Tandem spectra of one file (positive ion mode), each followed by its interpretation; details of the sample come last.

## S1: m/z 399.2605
abundant (>50%): 70.0652 [C4H8N+] | less abundant (10-50%): 399.2599 [C19H35N4O5+ precursor],268.1655 [C13H22N3O3+],155.0814 [C7H11N2O2+],127.0866 [C6H11N2O+],86.0964 [C5H12N+] | low abundance (<10%): 211.1442 [C11H19N2O2+],183.1492 [C10H19N2O+],143.1179 [C7H15N2O+],116.0706 [C5H10NO2+]
Interpretation: C19H35N4O5+; most likely C19H34N4O5 as [M+H]+. No structure assigned. Estimated probability 1.00. Retention time: 138 s.

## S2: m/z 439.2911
abundant (>50%): 70.0652 [C4H8N+] | less abundant (10-50%): 439.2915 [C22H39N4O5+ precursor],229.1546 [C11H21N2O3+],211.1441 [C11H19N2O2+],183.1492 [C10H19N2O+],86.0964 [C5H12N+] | low abundance (<10%): 326.2068 [C16H28N3O4+],324.2285 [C17H30N3O3+],98.0600 [C5H8NO+],84.0809 [C5H10N+]
Interpretation: C22H39N4O5+; most likely C22H38N4O5 as [M+H]+. No structure assigned. Estimated probability 0.98. Retention time: 140 s.
Structure candidates for C22H38N4O5 [M+H]+, most likely first: CC(C)CC(N)C(=O)N1CCCC1C(=O)N1CCCC1C(=O)NC(CC(C)C)C(=O)O 0.04; CCC(C)C(NC(=O)C1CCCN1C(=O)C1CCCN1C(=O)C(N)CC(C)C)C(=O)O (in silico) 0.04; CCC(C)C(N)C(=O)N1CCCC1C(=O)N1CCCC1C(=O)NC(C(=O)O)C(C)CC (in silico) 0.03; CCC(C)C(N)C(=O)N1CCCC1C(=O)N1CCCC1C(=O)NC(CC(C)C)C(=O)O (in silico) 0.03; not listed 0.86

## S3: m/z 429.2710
abundant (>50%): 86.0964 [C5H12N+],70.0652 [C4H8N+] | less abundant (10-50%): 429.2703 [C20H37N4O6+ precursor],185.0919 [C8H13N2O3+],157.0970 [C7H13N2O2+],84.0809 [C5H10N+],72.0808 [C4H10N+] | low abundance (<10%): 298.1758 [C14H24N3O4+],183.1494 [C10H19N2O+],129.1024 [C6H13N2O+]
Interpretation: C20H37N4O6+; most likely C20H36N4O6 as [M+H]+. No structure assigned. Estimated probability 0.98. Retention time: 139 s.

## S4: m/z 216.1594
abundant (>50%): 198.1489 [C11H20NO2+ (H2O lost)] | less abundant (10-50%): 180.1382 [C11H18NO+ (2 H2O lost)],153.1273 [C10H17O+ (CH5NO2 lost)],152.1434 [C10H18N+ (CH2O2 + H2O lost)],135.1168 [C10H15+ (CH7NO3 lost)],107.0855 [C8H11+],93.0699 [C7H9+],69.0700 [C5H9+] | low abundance (<10%): 170.1539 [C10H20NO+ (CH2O2 lost)],97.0648 [C6H9O+]
Interpretation: C11H22NO3+; most likely C11H21NO3 as [M+H]+. No structure assigned. Estimated probability 0.98. Retention time: 145 s.
Structure candidates for C11H21NO3 [M+H]+, most likely first: 11-amino-11-oxoundecanoic acid, NC(=O)CCCCCCCCCC(=O)O (in silico) 0.19; 11-amino-2-oxoundecanoic acid, NCCCCCCCCCC(=O)C(=O)O 0.03; not listed 0.78

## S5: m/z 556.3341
abundant (>50%): 70.0651 [C4H8N+] | less abundant (10-50%): 556.3333 [C26H46N5O8+ precursor],211.1439 [C11H19N2O2+],183.1490 [C10H19N2O+],86.0963 [C5H12N+],72.0807 [C4H10N+] | low abundance (<10%): 443.2494 [C20H35N4O7+],423.2961,324.2278 [C17H30N3O3+],98.0600 [C5H8NO+]
Interpretation: C26H46N5O8+; most likely C26H45N5O8 as [M+H]+. No structure assigned. Estimated probability 1.00. Retention time: 138 s.
Structure candidates for C26H45N5O8 [M+H]+, most likely first: CCC(C)C(NC(=O)C1CCCN1C(=O)C(N)CC(C)C)C(=O)NC(C(=O)NC(CC(=O)O)C(=O)O)C(C)C (in silico) 0.07; CC(C)CC(N)C(=O)N1CCCC1C(=O)NC(CC(C)C)C(=O)NC(C(=O)NC(CC(=O)O)C(=O)O)C(C)C (in silico) 0.06; CCC(C)C(N)C(=O)N1CCCC1C(=O)NC(CC(C)C)C(=O)NC(C(=O)NC(CC(=O)O)C(=O)O)C(C)C (in silico) 0.03; not listed 0.84

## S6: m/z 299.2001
abundant (>50%): 299.2003 [C20H27O2+ precursor] | less abundant (10-50%): 281.1901 [C20H25O+ (H2O lost)],253.1947 [C19H25+ (CH2O2 lost)],183.1171 [C14H15+],169.1013 [C13H13+],155.0856 [C12H11+],141.0698 [C11H9+],129.0700 [C10H9+],117.0701 [C9H9+],67.0544 [C5H7+]
Interpretation: Composition C20H27O2+; not identified further. Estimated probability 1.00. Retention time: 152 s.

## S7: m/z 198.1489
abundant (>50%): 198.1488 [C11H20NO2+ precursor],152.1433 [C10H18N+ (CH2O2 lost)],135.1168 [C10H15+ (CH5NO2 lost)],69.0700 [C5H9+] | less abundant (10-50%): 180.1382 [C11H18NO+ (H2O lost)],153.1273 [C10H17O+ (CH3NO lost)],107.0855 [C8H11+ (C3H9NO2 lost)],97.0648 [C6H9O+],93.0699 [C7H9+],67.0544 [C5H7+]
Interpretation: Composition C11H20NO2+; not identified further. Estimated probability 1.00. Possibly an in-source product of S4. Retention time: 145 s.

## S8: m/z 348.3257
abundant (>50%): 348.3256 [C23H42NO+ precursor],91.0541 [C7H7+] | less abundant (10-50%): 256.2632 [C16H34NO+ (C7H8 lost)],58.0654 [C3H8N+] | low abundance (<10%): 238.2526,65.0387
Interpretation: Composition C23H42NO+; not identified further. Estimated probability 1.00. Retention time: 161 s.

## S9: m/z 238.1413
abundant (>50%): 238.1412 [C11H21NNaO3+ precursor],120.0808 [C8H10N+] | less abundant (10-50%): 192.1016,95.0491 [C6H7O+] | low abundance (<10%): 221.1533,203.1429,178.0147,177.0116,119.0857 [C9H11+],93.0698 [C7H9+]
Interpretation: C11H21NNaO3+; most likely C11H21NO3 as [M+Na]+. No structure assigned. Another ion of the same compound would help confirm this. Estimated probability 0.93. Retention time: 146 s.

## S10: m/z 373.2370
abundant (>50%): 373.2385 [C23H33O4+ precursor],299.2004 [C20H27O2+ (C3H6O2 lost)] | less abundant (10-50%): 281.1900 [C20H25O+ (C3H8O3 lost)],215.1431 [C15H19O+],131.0855 [C10H11+],105.0697 [C8H9+],91.0543 [C7H7+],81.0699 [C6H9+],79.0543 [C6H7+],67.0544 [C5H7+]
Interpretation: Composition C23H33O4+; not identified further. Estimated probability 0.99. Retention time: 155 s.

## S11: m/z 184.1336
abundant (>50%): 184.1332 [C10H18NO2+ precursor],139.1117 [C9H15O+ (CH3NO lost)],138.1277 [C9H16N+ (CH2O2 lost)],121.1011 [C9H13+ (CH5NO2 lost)],93.0699 [C7H9+ (C3H9NO2 lost)],69.0700 [C5H9+] | less abundant (10-50%): 97.1012 [C7H13+ (C3H5NO2 lost)],81.0699 [C6H9+],79.0542 [C6H7+],55.0545 [C4H7+]
Interpretation: Composition C10H18NO2+; not identified further. Estimated probability 1.00. Retention time: 137 s.

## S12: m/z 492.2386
abundant (>50%): 363.1948 [C16H31N2O5S+],71.0856 [C5H11+],57.0702 [C4H9+] | less abundant (10-50%): 417.2050 [C19H33N2O6S+ (C2H5NO2 lost)],346.1683 [C16H28NO5S+],260.1680 [C13H26NO2S+],216.0326 [C8H10NO4S+],130.0323 [C5H8NOS+],116.0165 [C4H6NOS+],84.0445 [C4H6NO+]
Interpretation: C21H38N3O8S+; most likely C21H37N3O8S as [M+H]+. No structure assigned. Likely class: Carboxylic acids and derivatives. Estimated probability 0.97. Retention time: 153 s.
Structure candidates for C21H37N3O8S [M+H]+, most likely first: CCCCC(CC)COC(=O)CCSCC(NC(=O)CCC(N)C(=O)O)C(=O)NCC(=O)O (in silico) 0.13; CCCCCCCCOC(=O)CCSCC(NC(=O)CCC(N)C(=O)O)C(=O)NCC(=O)O (in silico) 0.04; not listed 0.83

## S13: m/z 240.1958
abundant (>50%): 240.1958 [C14H26NO2+ precursor],95.0855 [C7H11+],57.0702 [C4H9+] | less abundant (10-50%): 194.1904 [C13H24N+ (CH2O2 lost)],109.1012 [C8H13+],81.0699 [C6H9+],71.0856 [C5H11+],69.0700 [C5H9+],67.0544 [C5H7+],55.0546 [C4H7+]
Interpretation: Composition C14H26NO2+; not identified further. Estimated probability 1.00. Retention time: 161 s.

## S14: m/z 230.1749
abundant (>50%): 212.1644 [C12H22NO2+ (H2O lost)] | less abundant (10-50%): 194.1540 [C12H20NO+ (2 H2O lost)],166.1590,149.1325,93.0699 [C7H9+],83.0855 [C6H11+],81.0699 [C6H9+],69.0700 [C5H9+] | low abundance (<10%): 107.0855 [C8H11+],55.0545 [C4H7+]
Interpretation: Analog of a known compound (CCCC(C)CC(CN)CC(=O)O); mass difference +42.0106, +C2H2O. So [M+H]+ of C12H23NO3. The link is tentative. Retention time: 151 s.

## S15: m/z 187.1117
abundant (>50%): 187.1118 [C13H15O+ precursor],169.1011 [C13H13+ (H2O lost)],91.0542 [C7H7+ (C6H8O lost)] | less abundant (10-50%): 143.0856 [C11H11+ (C2H4O lost)],141.0699 [C11H9+ (C2H6O lost)],131.0856 [C10H11+ (C3H4O lost)],128.0621 [C10H8+•],117.0698 [C9H9+ (C4H6O lost)],88.0216,81.0699 [C6H9+]
Interpretation: Composition C13H15O+; not identified further. Estimated probability 0.95. Retention time: 158 s.

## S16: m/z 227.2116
abundant (>50%): 210.1852 [C13H24NO+ (NH3 lost)] | less abundant (10-50%): 227.2119 [C13H27N2O+ precursor],95.0855 [C7H11+] | low abundance (<10%): 93.0699 [C7H9+],83.0855 [C6H11+],81.0699 [C6H9+],69.0699 [C5H9+],67.0543 [C5H7+],56.0498 [C3H6N+],55.0545 [C4H7+]
Interpretation: Composition C13H27N2O+; not identified further. Estimated probability 0.95. Retention time: 147 s.

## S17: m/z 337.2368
abundant (>50%): 301.2161 [C20H29O2+ (2 H2O lost)] | less abundant (10-50%): 319.2267 [C20H31O3+ (H2O lost)],283.2058 [C20H27O+ (3 H2O lost)],131.0855 [C10H11+],105.0699 [C8H9+],93.0699 [C7H9+],91.0542 [C7H7+],87.0441 [C4H7O2+],81.0699 [C6H9+],67.0544 [C5H7+]
Interpretation: Composition C20H33O4+; not identified further. Estimated probability 1.00. Retention time: 156 s.
Structure candidates, most likely first: dinoprost, CCCCCC(O)C=CC1C(O)CC(O)C1CC=CCCCC(=O)O as [M+H-H2O]+ 0.30; PGB1, CCCCCC(O)C=CC1=C(CCCCCCC(=O)O)C(=O)CC1 as [M+H]+ 0.26; Prostaglandin F2-alpha 1,11-lactone, CCCCCC(O)C=CC1C2CC(O)C1CC=CCCCC(=O)O2 as [M+H]+ 0.04; not listed 0.40

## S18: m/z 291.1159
abundant (>50%): 159.0916 [C10H11N2+] | less abundant (10-50%): 291.1161 [C15H19N2O2S+ precursor],87.0263 [C4H7S+],81.0447 [C4H5N2+] | low abundance (<10%): 115.0211,91.0541 [C7H7+],55.0545
Interpretation: Tentative composition C15H19N2O2S+. Estimated probability 0.57. Retention time: 140 s.
Structure candidates for C15H18N2O2S [M+H]+, most likely first: benzylpenillamine, CC(C)(S)C(C(=O)O)n1ccnc1Cc1ccccc1 0.45; not listed 0.55

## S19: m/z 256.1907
abundant (>50%): 221.1537 [C14H21O2+ (H2O + NH3 lost)] | less abundant (10-50%): 238.1802 [C14H24NO2+ (H2O lost)],203.1433 [C14H19O+ (2 H2O + NH3 lost)],185.1327 [C14H17+ (H9NO3 lost)],175.1482 [C13H19+ (CH7NO3 lost)],119.0856 [C9H11+],95.0856 [C7H11+],93.0699 [C7H9+],81.0699 [C6H9+],67.0544 [C5H7+]
Interpretation: Composition C14H26NO3+; not identified further. Estimated probability 1.00. Retention time: 157 s.

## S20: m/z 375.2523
abundant (>50%): 375.2528 [C23H35O4+ precursor] | less abundant (10-50%): 283.2058 [C20H27O+ (C3H8O3 lost)],171.1170 [C13H15+],157.1015 [C12H13+],143.0857 [C11H11+],131.0855 [C10H11+],129.0698 [C10H9+],117.0699 [C9H9+],91.0543 [C7H7+],67.0543 [C5H7+]
Interpretation: Composition C23H35O4+; not identified further. Estimated probability 1.00. Retention time: 154 s.

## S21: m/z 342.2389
abundant (>50%): 70.0652 [C4H8N+] | less abundant (10-50%): 342.2384 [C17H32N3O4+ precursor],229.1545 [C11H21N2O3+],211.1440 [C11H19N2O2+],183.1491 [C10H19N2O+],86.0964 [C5H12N+] | low abundance (<10%): 245.1861,132.1019 [C6H14NO2+],116.0705 [C5H10NO2+],98.0600 [C5H8NO+]
Interpretation: Level 2: diprotin A | C17H31N3O4 | [M+H]+ | CCC(C)C(N)C(=O)N1CCCC1C(=O)NC(C(=O)O)C(C)CC Regioisomers cannot be ruled out by MS2. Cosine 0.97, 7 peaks. Retention time: 138 s.

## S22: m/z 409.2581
abundant (>50%): 222.1465 | less abundant (10-50%): 299.2002 [C20H27O2+],210.1097,208.1313,189.1631 [C14H21+],187.1486 [C14H19+],131.0853 [C10H11+],129.0551 [C6H9O3+],117.0701 [C9H9+],91.0543 [C7H7+]
Interpretation: Composition C23H37O6+; not identified further. Estimated probability 0.98. Retention time: 150 s.

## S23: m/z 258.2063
abundant (>50%): 240.1957 [C14H26NO2+ (H2O lost)] | less abundant (10-50%): 222.1852 [C14H24NO+ (2 H2O lost)],194.1903 [C13H24N+ (CH2O2 + H2O lost)],104.1070 [C5H14NO+],95.0855 [C7H11+],81.0699 [C6H9+],69.0700 [C5H9+] | low abundance (<10%): 121.1012 [C9H13+],83.0855 [C6H11+],55.0546 [C4H7+]
Interpretation: C14H28NO3+; most likely C14H27NO3 as [M+H]+. No structure assigned. Likely class: Fatty Acyls. Estimated probability 0.97. Retention time: 160 s.
Structure candidates for C14H27NO3 [M+H]+, most likely first: 14-amino-14-oxotetradecanoic acid, NC(=O)CCCCCCCCCCCCC(=O)O (in silico) 0.12; 14-amino-7-oxotetradecanoic acid, NCCCCCCCC(=O)CCCCCC(=O)O 0.06; not listed 0.82

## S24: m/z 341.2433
abundant (>50%): 171.1491 [C9H19N2O+],154.1226 [C9H16NO+] | less abundant (10-50%): 341.2432 [C18H33N2O4+ precursor],323.2325 [C18H31N2O3+ (H2O lost)],168.1382 [C10H18NO+],109.1012 [C8H13+],56.0498 [C3H6N+] | low abundance (<10%): 305.2227 [C18H29N2O2+ (2 H2O lost)],69.0700 [C5H9+],67.0544 [C5H7+]
Interpretation: Composition C18H33N2O4+; not identified further. Estimated probability 0.95. Retention time: 144 s.

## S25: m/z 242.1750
abundant (>50%): 207.1379 [C13H19O2+ (H2O + NH3 lost)],161.1324 [C12H17+ (CH7NO3 lost)] | less abundant (10-50%): 225.1485 [C13H21O3+ (NH3 lost)],224.1644 [C13H22NO2+ (H2O lost)],189.1274 [C13H17O+ (2 H2O + NH3 lost)],179.1431 [C12H19O+ (CH5NO2 lost)],171.1167 [C13H15+ (H9NO3 lost)],123.0804 [C8H11O+],95.0855 [C7H11+],81.0699 [C6H9+]
Interpretation: Composition C13H24NO3+; not identified further. Estimated probability 0.99. Retention time: 154 s.

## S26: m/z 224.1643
abundant (>50%): 207.1379 [C13H19O2+ (NH3 lost)],189.1275 [C13H17O+ (H2O + NH3 lost)],161.1325 [C12H17+ (CH5NO2 lost)],95.0856 [C7H11+],81.0700 [C6H9+] | less abundant (10-50%): 171.1167 [C13H15+ (2 H2O + NH3 lost)],123.0803 [C8H11O+],105.0699 [C8H9+],97.0648 [C6H9O+],67.0543 [C5H7+]
Interpretation: Composition C13H22NO2+; not identified further. Estimated probability 0.99. May be an in-source fragment of S25. Retention time: 155 s.

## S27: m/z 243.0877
abundant (>50%): 243.0875 [C12H11N4O2+ precursor] | less abundant (10-50%): 216.0766 [C11H10N3O2+ (HCN lost)],198.0661 [C11H8N3O+ (CH3NO lost)],172.0868 [C10H10N3+ (C2HNO2 lost)] | low abundance (<10%): 200.0818 [C11H10N3O+ (HNCO lost)],190.0975,170.0712 [C10H8N3+ (C2H3NO2 lost)],157.0633,145.0759 [C9H9N2+ (C3H2N2O2 lost)],130.0650 [C9H8N+]
Interpretation: [M+H]+, C12H10N4O2, n1c(O)nc2nc3cc(C)c(C)cc3nc2c1O, lumichrome [level 2]. Retention time: 143 s.

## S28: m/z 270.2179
abundant (>50%): 210.1853 [C13H24NO+ (CH4N2O lost)] | less abundant (10-50%): 227.2118 [C13H27N2O+ (HNCO lost)],95.0856 [C7H11+] | low abundance (<10%): 253.1913,109.1012 [C8H13+],81.0699 [C6H9+],69.0700 [C5H9+],67.0544 [C5H7+],56.0498 [C3H6N+],55.0546 [C4H7+]
Interpretation: C14H28N3O2+; most likely C14H27N3O2 as [M+H]+. No structure assigned. Estimated probability 0.87. Retention time: 147 s.

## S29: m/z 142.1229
abundant (>50%): 142.1228 [C8H16NO+ precursor],125.0960 [C8H13O+ (NH3 lost)],97.1011 [C7H13+ (CH3NO lost)],83.0855 [C6H11+ (C2H5NO lost)],55.0545 [C4H7+ (C4H9NO lost)] | less abundant (10-50%): 114.0659,113.9638,107.0857 [C8H11+ (H2O + NH3 lost)],86.0601 [C4H8NO+ (C4H8 lost)],57.0703 [C4H9+ (C4H7NO lost)]
Interpretation: Composition C8H16NO+; not identified further. May be an in-source fragment. Estimated probability 0.99. Retention time: 137 s.

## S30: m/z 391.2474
abundant (>50%): 149.0233 [C8H5O3+] | less abundant (10-50%): 391.2490 [C23H35O5+ precursor],299.2005 [C20H27O2+ (C3H8O3 lost)],105.0699 [C8H9+],91.0542 [C7H7+],81.0699 [C6H9+],71.0856 [C5H11+],67.0544 [C5H7+],57.0702 [C4H9+] | low abundance (<10%): 131.0856 [C10H11+]
Interpretation: Composition C23H35O5+; not identified further. Estimated probability 0.99. Retention time: 154 s.

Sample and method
Species: Mus musculus
MS platform: Q Exactive
Preparation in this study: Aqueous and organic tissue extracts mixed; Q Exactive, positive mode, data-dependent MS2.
Extract: aqueous and organic extracts mixed
Material: oesophagus tissue
Method: Q Exactive, positive mode, ddMS2
Title: Mice GIMap Oesophagus Positive
MassIVE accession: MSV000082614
